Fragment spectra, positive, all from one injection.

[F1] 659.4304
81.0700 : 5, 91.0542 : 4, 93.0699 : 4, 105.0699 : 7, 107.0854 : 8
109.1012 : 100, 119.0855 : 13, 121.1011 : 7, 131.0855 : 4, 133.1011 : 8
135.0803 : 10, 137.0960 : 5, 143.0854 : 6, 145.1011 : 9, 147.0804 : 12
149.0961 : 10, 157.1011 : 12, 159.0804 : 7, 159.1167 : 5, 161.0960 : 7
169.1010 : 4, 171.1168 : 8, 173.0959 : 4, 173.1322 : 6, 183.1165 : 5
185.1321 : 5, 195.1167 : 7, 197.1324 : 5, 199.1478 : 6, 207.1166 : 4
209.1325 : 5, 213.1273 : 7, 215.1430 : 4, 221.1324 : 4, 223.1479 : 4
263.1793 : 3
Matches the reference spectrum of Fucoxanthin. Formula C42H58O6, ion [M+H]+, structure CC(=O)OC1CC(C)(C)C(=C=CC(C)=CC=CC(C)=CC=CC=C(C)C=CC=C(C)C(=O)CC23OC2(C)CC(O)CC3(C)C)C(C)(O)C1. Belongs to Lipids and lipid-like molecules > Prenol lipids. RT = 420 s.
Annotated peaks: m/z 81.0700 C6H9+; m/z 93.0699 C7H9+; m/z 105.0699 C8H9+; m/z 107.0854 C8H11+; m/z 109.1012 C8H13+; m/z 119.0855 C9H11+; m/z 121.1011 C9H13+; m/z 131.0855 C10H11+; m/z 133.1011 C10H13+; m/z 135.0803 C9H11O+; m/z 137.0960 C9H13O+; m/z 143.0854 C11H11+; m/z 145.1011 C11H13+; m/z 147.0804 C10H11O+; m/z 149.0961 C10H13O+; m/z 157.1011 C12H13+; m/z 159.0804 C11H11O+; m/z 159.1167 C12H15+; m/z 161.0960 C11H13O+; m/z 169.1010 C13H13+; m/z 171.1168 C13H15+; m/z 173.0959 C12H13O+; m/z 173.1322 C13H17+; m/z 183.1165 C14H15+; m/z 185.1321 C14H17+; m/z 195.1167 C15H15+; m/z 197.1324 C15H17+; m/z 199.1478 C15H19+; m/z 207.1166 C16H15+; m/z 209.1325 C16H17+; m/z 213.1273 C15H17O+; m/z 215.1430 C15H19O+; m/z 221.1324 C17H17+; m/z 223.1479 C17H19+; m/z 263.1793 C20H23+

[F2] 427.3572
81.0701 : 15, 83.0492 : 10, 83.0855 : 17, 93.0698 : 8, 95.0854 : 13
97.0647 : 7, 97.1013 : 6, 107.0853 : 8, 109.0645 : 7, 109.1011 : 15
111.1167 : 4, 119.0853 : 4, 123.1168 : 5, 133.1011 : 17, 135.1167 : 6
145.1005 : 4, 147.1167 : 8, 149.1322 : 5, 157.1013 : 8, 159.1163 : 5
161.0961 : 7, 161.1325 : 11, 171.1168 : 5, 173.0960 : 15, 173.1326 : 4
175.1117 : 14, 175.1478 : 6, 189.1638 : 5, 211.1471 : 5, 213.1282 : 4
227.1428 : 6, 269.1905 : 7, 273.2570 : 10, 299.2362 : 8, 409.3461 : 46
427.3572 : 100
Likely formula C29H46O2 ([M+H]+, ion C29H47O2+). Class: Steroids and steroid derivatives. Confidence 0.84. RT = 442 s.
Annotated peaks: m/z 81.0701 C6H9+; m/z 83.0492 C5H7O+; m/z 83.0855 C6H11+; m/z 93.0698 C7H9+; m/z 95.0854 C7H11+; m/z 97.0647 C6H9O+; m/z 97.1013 C7H13+; m/z 107.0853 C8H11+; m/z 109.0645 C7H9O+; m/z 109.1011 C8H13+; m/z 111.1167 C8H15+; m/z 119.0853 C9H11+; m/z 123.1168 C9H15+; m/z 133.1011 C10H13+; m/z 135.1167 C10H15+; m/z 145.1005 C11H13+; m/z 147.1167 C11H15+; m/z 149.1322 C11H17+; m/z 157.1013 C12H13+; m/z 159.1163 C12H15+; m/z 161.0961 C11H13O+; m/z 161.1325 C12H17+; m/z 171.1168 C13H15+; m/z 173.0960 C12H13O+; m/z 173.1326 C13H17+; m/z 175.1117 C12H15O+; m/z 175.1478 C13H19+; m/z 189.1638 C14H21+; m/z 211.1471 C16H19+; m/z 213.1282 C15H17O+; m/z 227.1428 C16H19O+; m/z 269.1905 C19H25O+; m/z 273.2570 C20H33+; m/z 299.2362 C21H31O+; m/z 409.3461 C29H45O+; m/z 427.3572 C29H47O2+ (precursor)
Structure candidates for C29H46O2 [M+H]+, most likely first: 6-Hydroxystigmasta-4,22-dien-3-one, CCC(C=CC(C)C1CCC2C3CC(O)C4=CC(=O)CCC4(C)C3CCC12C)C(C)C (0.06); CCC(C=CC(C)C1CCC2C3CC(=O)C4(O)CC=CCC4(C)C3CCC12C)C(C)C (0.05); none of these (0.89)

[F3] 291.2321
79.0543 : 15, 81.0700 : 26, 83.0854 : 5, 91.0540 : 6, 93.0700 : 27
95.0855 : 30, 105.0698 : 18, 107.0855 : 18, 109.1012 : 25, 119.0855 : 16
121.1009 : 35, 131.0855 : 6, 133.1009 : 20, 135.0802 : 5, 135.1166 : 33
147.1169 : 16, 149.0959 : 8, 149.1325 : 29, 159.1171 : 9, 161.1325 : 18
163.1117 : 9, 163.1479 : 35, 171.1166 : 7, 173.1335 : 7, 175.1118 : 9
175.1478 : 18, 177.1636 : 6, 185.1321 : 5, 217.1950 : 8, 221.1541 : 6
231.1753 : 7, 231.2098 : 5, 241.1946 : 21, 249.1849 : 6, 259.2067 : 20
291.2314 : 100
The ion is C19H31O2+. Confidence 1.00. RT = 442 s.
Annotated peaks: m/z 79.0543 C6H7+; m/z 81.0700 C6H9+; m/z 83.0854 C6H11+; m/z 91.0540 C7H7+; m/z 93.0700 C7H9+; m/z 95.0855 C7H11+; m/z 105.0698 C8H9+; m/z 107.0855 C8H11+; m/z 109.1012 C8H13+; m/z 119.0855 C9H11+; m/z 121.1009 C9H13+; m/z 131.0855 C10H11+; m/z 133.1009 C10H13+; m/z 135.0802 C9H11O+; m/z 135.1166 C10H15+; m/z 147.1169 C11H15+; m/z 149.0959 C10H13O+; m/z 149.1325 C11H17+; m/z 159.1171 C12H15+; m/z 161.1325 C12H17+; m/z 163.1117 C11H15O+; m/z 163.1479 C12H19+; m/z 175.1118 C12H15O+; m/z 175.1478 C13H19+; m/z 177.1636 C13H21+; m/z 217.1950 C16H25+; m/z 221.1541 C14H21O2+; m/z 231.1753 C16H23O+; m/z 231.2098 C17H27+; m/z 241.1946 C18H25+; m/z 249.1849 C16H25O2+; m/z 259.2067 C18H27O+; m/z 291.2314 C19H31O2+ (precursor)

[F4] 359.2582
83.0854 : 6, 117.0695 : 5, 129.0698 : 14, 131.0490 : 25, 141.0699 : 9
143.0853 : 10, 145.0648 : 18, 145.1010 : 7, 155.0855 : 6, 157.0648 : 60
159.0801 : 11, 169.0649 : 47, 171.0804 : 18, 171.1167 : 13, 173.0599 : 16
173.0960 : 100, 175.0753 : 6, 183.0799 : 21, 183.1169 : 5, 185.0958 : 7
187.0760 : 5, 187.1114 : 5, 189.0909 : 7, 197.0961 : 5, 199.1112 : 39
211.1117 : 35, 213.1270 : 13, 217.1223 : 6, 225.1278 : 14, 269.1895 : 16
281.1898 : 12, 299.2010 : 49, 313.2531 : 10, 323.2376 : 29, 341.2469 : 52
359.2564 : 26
The ion is C23H35O3+. Confidence 0.97. RT = 429 s.
Annotated peaks: m/z 83.0854 C6H11+; m/z 117.0695 C9H9+; m/z 129.0698 C10H9+; m/z 131.0490 C9H7O+; m/z 141.0699 C11H9+; m/z 143.0853 C11H11+; m/z 145.0648 C10H9O+; m/z 145.1010 C11H13+; m/z 155.0855 C12H11+; m/z 157.0648 C11H9O+; m/z 159.0801 C11H11O+; m/z 169.0649 C12H9O+; m/z 171.0804 C12H11O+; m/z 171.1167 C13H15+; m/z 173.0599 C11H9O2+; m/z 173.0960 C12H13O+; m/z 175.0753 C11H11O2+; m/z 183.0799 C13H11O+; m/z 183.1169 C14H15+; m/z 185.0958 C13H13O+; m/z 187.0760 C12H11O2+; m/z 187.1114 C13H15O+; m/z 189.0909 C12H13O2+; m/z 197.0961 C14H13O+; m/z 199.1112 C14H15O+; m/z 213.1270 C15H17O+; m/z 217.1223 C14H17O2+; m/z 269.1895 C19H25O+; m/z 281.1898 C20H25O+; m/z 299.2010 C20H27O2+; m/z 313.2531 C22H33O+; m/z 323.2376 C23H31O+; m/z 341.2469 C23H33O2+; m/z 359.2564 C23H35O3+ (precursor)

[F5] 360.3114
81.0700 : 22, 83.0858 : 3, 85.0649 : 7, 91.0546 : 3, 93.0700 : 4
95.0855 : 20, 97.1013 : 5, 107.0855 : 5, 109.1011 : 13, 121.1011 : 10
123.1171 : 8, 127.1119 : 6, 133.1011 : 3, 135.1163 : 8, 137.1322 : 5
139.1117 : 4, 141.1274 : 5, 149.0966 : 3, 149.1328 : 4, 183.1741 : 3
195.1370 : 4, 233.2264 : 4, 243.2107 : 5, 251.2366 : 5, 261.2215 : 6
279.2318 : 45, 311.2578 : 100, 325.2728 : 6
Likely formula C20H38O4 ([M+NH4]+, ion C20H42NO4+). Confidence 0.99. RT = 423 s.
Annotated peaks: m/z 81.0700 C6H9+; m/z 85.0649 C5H9O+; m/z 93.0700 C7H9+; m/z 95.0855 C7H11+; m/z 97.1013 C7H13+; m/z 107.0855 C8H11+; m/z 109.1011 C8H13+; m/z 121.1011 C9H13+; m/z 123.1171 C9H15+; m/z 127.1119 C8H15O+; m/z 135.1163 C10H15+; m/z 137.1322 C10H17+; m/z 139.1117 C9H15O+; m/z 141.1274 C9H17O+; m/z 243.2107 C18H27+; m/z 251.2366 C17H31O+; m/z 261.2215 C18H29O+; m/z 279.2318 C18H31O2+; m/z 311.2578 C19H35O3+; m/z 325.2728 C20H37O3+

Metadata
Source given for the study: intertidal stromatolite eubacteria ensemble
MS platform: Q Exactive
Preparation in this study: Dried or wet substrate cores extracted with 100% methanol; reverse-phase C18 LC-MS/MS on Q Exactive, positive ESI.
Core depth: top
Method: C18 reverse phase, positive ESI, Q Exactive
Extract: methanol (100%)
Material: stromatolite substrate core
Study: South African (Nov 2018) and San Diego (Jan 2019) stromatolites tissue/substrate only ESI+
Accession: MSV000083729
